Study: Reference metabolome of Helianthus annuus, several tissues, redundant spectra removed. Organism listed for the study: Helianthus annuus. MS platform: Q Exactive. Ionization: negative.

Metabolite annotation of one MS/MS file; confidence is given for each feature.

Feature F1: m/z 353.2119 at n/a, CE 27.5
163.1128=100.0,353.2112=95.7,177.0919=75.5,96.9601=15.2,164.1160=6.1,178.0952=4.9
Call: C23H29O3-; most likely C23H30O3 as [M-H]-. No structure assigned. Likely class: Benzene and substituted derivatives. Confidence 1.00.
Peak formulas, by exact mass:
- 353.2112: C23H29O3- (precursor)
- 177.0919: C11H13O2-
- 163.1128: C11H15O-
Chance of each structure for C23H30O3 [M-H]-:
- Cc1cc(Cc2cc(C)cc(C(C)(C)C=O)c2O)c(O)c(C(C)(C)C)c1 (in silico) 0.10
- Cc1cc(C(C)(C)C)cc(Cc2cc(C(C)(C)C)cc(C=O)c2O)c1O 0.09
- Cc1cc(Cc2cc(C=O)cc(C(C)(C)C)c2O)c(O)c(C(C)(C)C)c1 (in silico) 0.04
- bis(3-tert-butyl-2-hydroxy-5-methylphenyl)methanone, Cc1cc(C(=O)c2cc(C)cc(C(C)(C)C)c2O)c(O)c(C(C)(C)C)c1 0.03
- other 0.74

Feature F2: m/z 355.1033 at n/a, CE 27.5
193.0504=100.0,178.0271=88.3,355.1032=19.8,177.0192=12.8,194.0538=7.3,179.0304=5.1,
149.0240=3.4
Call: C16H19O9-; most likely C16H20O9 as [M-H]-. No structure assigned. Confidence 1.00.
Peak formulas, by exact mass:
- 355.1032: C16H19O9- (precursor)
- 193.0504: C10H9O4-
- 178.0271: C9H6O4-•
- 177.0192: C9H5O4-

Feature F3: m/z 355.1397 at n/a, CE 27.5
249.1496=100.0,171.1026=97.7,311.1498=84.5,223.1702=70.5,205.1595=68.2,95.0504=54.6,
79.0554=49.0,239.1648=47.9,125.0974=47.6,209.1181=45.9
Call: C17H23O8-; most likely C17H24O8 as [M-H]-. No structure assigned. Confidence 0.96.
Peak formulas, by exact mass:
- 249.1496: C15H21O3-
- 223.1702: C14H23O2-
- 209.1181: C12H17O3-
- 205.1595: C14H21O-
- 171.1026: C9H15O3-
- 125.0974: C8H13O-
- 95.0504: C6H7O-
- 79.0554: C6H7-

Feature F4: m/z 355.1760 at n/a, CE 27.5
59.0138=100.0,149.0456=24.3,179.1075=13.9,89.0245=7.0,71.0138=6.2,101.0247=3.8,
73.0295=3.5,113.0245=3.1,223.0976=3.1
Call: Ion C18H27O7-; neutral C18H28O7, RDBE 5; structure open.
Peak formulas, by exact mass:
- 179.1075: C11H15O2-
- 149.0456: C5H9O5-
- 89.0245: C3H5O3-
- 71.0138: C3H3O2-
- 59.0138: C2H3O2-

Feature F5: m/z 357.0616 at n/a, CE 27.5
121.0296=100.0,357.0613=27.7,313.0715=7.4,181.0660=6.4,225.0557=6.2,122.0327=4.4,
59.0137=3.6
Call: C18H13O8-; most likely C18H14O8 as [M-H]-. No structure assigned. Confidence 0.98.
Peak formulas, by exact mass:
- 357.0613: C18H13O8- (precursor)
- 225.0557: C14H9O3-
- 181.0660: C13H9O-
- 121.0296: C7H5O2-
Chance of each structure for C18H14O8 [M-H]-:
- 4-[2-(4-carboxybenzoyl)oxyethoxycarbonyl]benzoic acid, O=C(O)c1ccc(C(=O)OCCOC(=O)c2ccc(C(=O)O)cc2)cc1 0.30
- 3-[2-(3-carboxybenzoyl)oxyethoxycarbonyl]benzoic acid, O=C(O)c1cccc(C(=O)OCCOC(=O)c2cccc(C(=O)O)c2)c1 0.05
- other 0.65

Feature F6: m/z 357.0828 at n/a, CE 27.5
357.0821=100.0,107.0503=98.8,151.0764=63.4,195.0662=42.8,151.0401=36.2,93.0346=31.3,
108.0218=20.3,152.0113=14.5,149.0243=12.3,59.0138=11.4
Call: C15H17O10-; most likely C15H18O10 as [M-H]-. No structure assigned. Confidence 0.93.
Peak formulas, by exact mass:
- 357.0821: C15H17O10- (precursor)
- 195.0662: C10H11O4-
- 152.0113: C7H4O4-•
- 151.0764: C9H11O2-
- 151.0401: C8H7O3-
- 149.0243: C8H5O3-
- 108.0218: C6H4O2-•
- 107.0503: C7H7O-
- 93.0346: C6H5O-
- 59.0138: C2H3O2-

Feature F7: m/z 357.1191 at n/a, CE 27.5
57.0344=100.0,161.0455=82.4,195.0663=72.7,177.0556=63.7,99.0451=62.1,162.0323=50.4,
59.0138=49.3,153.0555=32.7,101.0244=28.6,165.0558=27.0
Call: C16H21O9-; most likely C16H22O9 as [M-H]-. No structure assigned. Confidence 0.98.
Peak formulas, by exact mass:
- 195.0663: C10H11O4-
- 177.0556: C10H9O3-
- 165.0558: C9H9O3-
- 162.0323: C9H6O3-•
- 161.0455: C6H9O5-
- 153.0555: C8H9O3-
- 101.0244: C4H5O3-
- 99.0451: C5H7O2-
- 59.0138: C2H3O2-
- 57.0344: C3H5O-
Chance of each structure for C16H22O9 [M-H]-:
- COc1cc(C(O)C(O)COC(=O)CC(C)(O)CC(=O)O)ccc1O (in silico) 0.19
- COc1cc(C2OC3OC(CO)C(O)C(O)C3OC2CO)ccc1O 0.06
- other 0.75

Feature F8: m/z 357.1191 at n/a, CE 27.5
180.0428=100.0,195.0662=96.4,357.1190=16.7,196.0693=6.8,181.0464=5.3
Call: C16H21O9-; most likely C16H22O9 as [M-H]-. No structure assigned. Confidence 0.99.
Peak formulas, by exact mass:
- 357.1190: C16H21O9- (precursor)
- 195.0662: C10H11O4-
- 180.0428: C9H8O4-•
